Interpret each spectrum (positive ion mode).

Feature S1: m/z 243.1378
123.044 ... 10000 [C7H7O2+] / 243.138 ... 4031 [C16H19O2+ precursor] / 175.148 ... 1099 / 135.117 ... 726 / 95.086 ... 679 [C7H11+] / 119.086 ... 576 [C9H11+] / 109.101 ... 566 [C8H13+] / 81.070 ... 392 / 133.101 ... 362 / 107.086 ... 347
Annotation?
Ion formula C16H19O2+; adduct and structure open. (p = 0.99). Eluted at 10.1 min.

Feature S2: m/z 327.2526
95.086 ... 10000 [C7H11+] / 109.101 ... 9224 [C8H13+] / 291.231 ... 7056 / 121.101 ... 6104 / 123.117 ... 5430 [C9H15+] / 135.117 ... 4949 / 81.070 ... 4893 [C6H9+] / 107.086 ... 4753 [C8H11+] / 123.081 ... 3862 / 83.086 ... 3687 [C6H11+] / 149.132 ... 3528 [C11H17+] / 97.102 ... 3459 [C7H13+] / 137.132 ... 2898 [C10H17+] / 263.237 ... 2634 [C18H31O+ (CH2O2 + H2O lost)] / 111.081 ... 2617 [C7H11O+] / 97.065 ... 2610 [C6H9O+] / 119.086 ... 2462 [C9H11+] / 137.096 ... 2329 / 93.070 ... 2280 [C7H9+] / 161.132 ... 2252 [C12H17+] / 125.096 ... 2230 [C8H13O+] / 133.101 ... 2212
Best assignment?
Ion formula C19H35O4+; adduct and structure open. (p = 1.00). Eluted at 10.0 min.

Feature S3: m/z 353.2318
109.101 ... 10000 [C8H13+] / 123.081 ... 9360 / 95.086 ... 7295 [C7H11+] / 121.101 ... 6055 / 107.086 ... 5127 [C8H11+] / 123.117 ... 4998 [C9H15+] / 81.070 ... 3794 [C6H9+] / 97.065 ... 3486 [C6H9O+] / 149.132 ... 3357 [C11H17+] / 135.117 ... 3293 / 119.086 ... 2957 [C9H11+] / 137.096 ... 2852 / 93.070 ... 2803 [C7H9+] / 133.101 ... 2627 / 335.258 ... 2401 / 83.086 ... 2386 [C6H11+] / 317.247 ... 2262 / 111.081 ... 2258 [C7H11O+] / 159.117 ... 2156 [C12H15+] / 125.096 ... 2137 [C8H13O+] / 147.117 ... 2134 [C11H15+] / 109.065 ... 2003 [C7H9O+]
Identity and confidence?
Ion formula C20H33O5+; adduct and structure open. This ion alone may not settle the call. (p = 0.97). Eluted at 10.0 min.

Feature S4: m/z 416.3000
149.096 ... 10000 [C10H13O+] / 109.101 ... 4373 [C8H13+] / 95.086 ... 3398 [C7H11+] / 121.065 ... 2729 [C8H9O+] / 121.101 ... 2720 / 123.081 ... 2620 / 109.065 ... 2603 [C7H9O+] / 123.117 ... 2441 [C9H15+] / 107.086 ... 2153 [C8H11+] / 81.070 ... 1727 [C6H9+] / 135.117 ... 1661 / 207.138 ... 1550 [C13H19O2+] / 113.060 ... 1542 [C6H9O2+] / 97.065 ... 1429 [C6H9O+] / 93.070 ... 1379 [C7H9+] / 149.132 ... 1379 [C11H17+] / 137.096 ... 1366 / 119.086 ... 1365 [C9H11+] / 111.081 ... 1349 [C7H11O+] / 125.096 ... 1329 [C8H13O+] / 133.101 ... 1321 / 83.086 ... 1243 [C6H11+]
Identity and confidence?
Ion C22H42NO6+, likely [M+NH4]+ of C22H38O6; structure open. (p = 0.81). Eluted at 10.0 min.

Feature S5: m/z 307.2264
109.101 ... 10000 [C8H13+] / 95.086 ... 7407 [C7H11+] / 123.117 ... 4368 [C9H15+] / 121.101 ... 4341 / 107.086 ... 4148 [C8H11+] / 81.070 ... 3367 [C6H9+] / 123.081 ... 2693 / 135.117 ... 2448 / 307.225 ... 2048 [C19H31O3+ precursor] / 119.086 ... 2014 [C9H11+] / 83.086 ... 1918 [C6H11+] / 149.132 ... 1893 [C11H17+] / 289.215 ... 1798 / 93.070 ... 1642 [C7H9+] / 137.132 ... 1624 [C10H17+] / 133.101 ... 1605 / 109.065 ... 1603 [C7H9O+] / 97.102 ... 1549 [C7H13+] / 137.096 ... 1493 / 147.117 ... 1417 [C11H15+] / 151.148 ... 1300 [C11H19+] / 111.081 ... 1295 [C7H11O+]
Identity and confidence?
Ion formula C19H31O3+; adduct and structure open. (p = 1.00). Eluted at 10.0 min.

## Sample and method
Source given for the study: environmental samples
Instrument: Q Exactive
Material: seawater dissolved organic matter
Extract: PPL solid-phase extraction
Data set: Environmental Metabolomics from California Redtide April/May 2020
